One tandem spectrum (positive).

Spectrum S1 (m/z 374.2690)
above 20% of base peak: [74.0971 [C4H12N+]]
below 20%: [57.0705 [C4H9+], 88.0762, 96.0343, 224.2183, 312.3254, 351.1890]
Assignment: Composition C23H36NO3+; not identified further. Observed at 9.3 min.

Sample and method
Source given for the study: environmental samples
Mass spectrometer: Q Exactive HF
Preparation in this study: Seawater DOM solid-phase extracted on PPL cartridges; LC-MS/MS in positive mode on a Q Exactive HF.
Extract: PPL solid-phase extraction
Setting: ocean cast 43
Method: LC-MS/MS positive mode, Q Exactive HF
Material: seawater dissolved organic matter
Data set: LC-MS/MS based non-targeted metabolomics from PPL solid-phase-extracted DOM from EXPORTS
Tags: DOM, LC-MS/MS
